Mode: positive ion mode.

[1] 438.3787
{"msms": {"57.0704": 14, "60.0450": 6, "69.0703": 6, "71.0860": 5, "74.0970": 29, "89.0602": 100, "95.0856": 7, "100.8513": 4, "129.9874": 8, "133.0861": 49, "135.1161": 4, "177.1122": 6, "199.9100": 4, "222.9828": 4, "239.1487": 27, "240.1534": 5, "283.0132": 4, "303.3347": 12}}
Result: Composition C23H52NO6+; not identified further. Class: Organooxygen compounds. Estimated probability 0.97. Eluted at 727 s.
Peak assignments: 239.1487 = C10H23O6+; 95.0856 = C7H11+; 71.0860 = C5H11+; 69.0703 = C5H9+; 57.0704 = C4H9+

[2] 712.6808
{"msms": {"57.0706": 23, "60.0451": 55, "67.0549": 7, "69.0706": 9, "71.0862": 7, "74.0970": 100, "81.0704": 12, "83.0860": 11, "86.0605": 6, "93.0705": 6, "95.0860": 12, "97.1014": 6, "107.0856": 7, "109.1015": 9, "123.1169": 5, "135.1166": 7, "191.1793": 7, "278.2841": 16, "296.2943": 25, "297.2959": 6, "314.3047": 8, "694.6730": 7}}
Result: Lipid Cer 44:0;O4 (C44H89NO5, [M+H]+); chains and positions are not fixed. Estimated probability 0.90. Eluted at 725 s.
Peak assignments: 694.6730 = C44H88NO4+; 278.2841 = C19H36N+; 191.1793 = C14H23+; 135.1166 = C10H15+; 123.1169 = C9H15+; 109.1015 = C8H13+; 107.0856 = C8H11+; 97.1014 = C7H13+; 95.0860 = C7H11+; 93.0705 = C7H9+; 86.0605 = C4H8NO+; 83.0860 = C6H11+; 81.0704 = C6H9+; 74.0970 = C4H12N+; 71.0862 = C5H11+; 69.0706 = C5H9+; 67.0549 = C5H7+; 60.0451 = C2H6NO+; 57.0706 = C4H9+

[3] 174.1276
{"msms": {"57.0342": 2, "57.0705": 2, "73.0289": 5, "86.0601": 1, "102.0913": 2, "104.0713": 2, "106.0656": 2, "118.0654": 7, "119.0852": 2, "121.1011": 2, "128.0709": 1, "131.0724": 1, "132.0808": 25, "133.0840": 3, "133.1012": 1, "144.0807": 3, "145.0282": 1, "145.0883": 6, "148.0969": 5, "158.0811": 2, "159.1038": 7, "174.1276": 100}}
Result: Ion C12H16N+, likely [M+H]+ of C12H15N; structure open. Estimated probability 0.90. Eluted at 727 s.
Ranked candidates for C12H15N [M+H]+: 2,2,4-Trimethyl-1,2-dihydroquinoline, CC1=CC(C)(C)Nc2ccccc21: 30%; something else: 70%
Peak assignments: 174.1276 = C12H16N+ precursor; 159.1038 = C11H13N+•; 145.0883 = C10H11N+•; 144.0807 = C10H10N+; 132.0808 = C9H10N+; 119.0852 = C9H11+; 118.0654 = C8H8N+; 106.0656 = C7H8N+; 57.0705 = C4H9+

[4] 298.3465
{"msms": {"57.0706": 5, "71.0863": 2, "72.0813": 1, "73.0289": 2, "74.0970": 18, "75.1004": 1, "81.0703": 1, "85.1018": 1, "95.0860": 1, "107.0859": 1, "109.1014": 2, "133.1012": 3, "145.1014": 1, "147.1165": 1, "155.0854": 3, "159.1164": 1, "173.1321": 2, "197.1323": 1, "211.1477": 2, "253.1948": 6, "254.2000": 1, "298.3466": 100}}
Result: Composition C20H44N+; not identified further. Class: Organonitrogen compounds. Estimated probability 0.96. Eluted at 728 s.
Peak assignments: 298.3466 = C20H44N+ precursor; 85.1018 = C6H13+; 74.0970 = C4H12N+; 72.0813 = C4H10N+; 71.0863 = C5H11+; 57.0706 = C4H9+

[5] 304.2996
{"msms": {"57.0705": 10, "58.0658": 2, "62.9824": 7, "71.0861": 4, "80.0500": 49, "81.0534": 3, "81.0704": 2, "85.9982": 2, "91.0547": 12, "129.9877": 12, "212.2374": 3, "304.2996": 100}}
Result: [M]+ of C21H38N: Cetylpyridinium, CCCCCCCCCCCCCCCC[n+]1ccccc1, or an isomer much like it. Class: Pyridines and derivatives. Estimated probability 0.93. Eluted at 726 s.
Ranked candidates for C21H38N [M]+: Cetylpyridinium, CCCCCCCCCCCCCCCC[n+]1ccccc1: 93%; something else: 7%
Peak assignments: 304.2996 = C21H38N+ precursor; 212.2374 = C14H30N+; 91.0547 = C7H7+; 80.0500 = C5H6N+; 71.0861 = C5H11+; 58.0658 = C3H8N+; 57.0705 = C4H9+

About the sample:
Source given for the study: environmental samples
Instrument: Q Exactive HF
Preparation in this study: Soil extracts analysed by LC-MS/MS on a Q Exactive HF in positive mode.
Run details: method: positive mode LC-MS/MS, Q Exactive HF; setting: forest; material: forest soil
Study: Tuebingen Forest Soil Meta-Metabolome
Tags: Soil, Meta-Metabolome
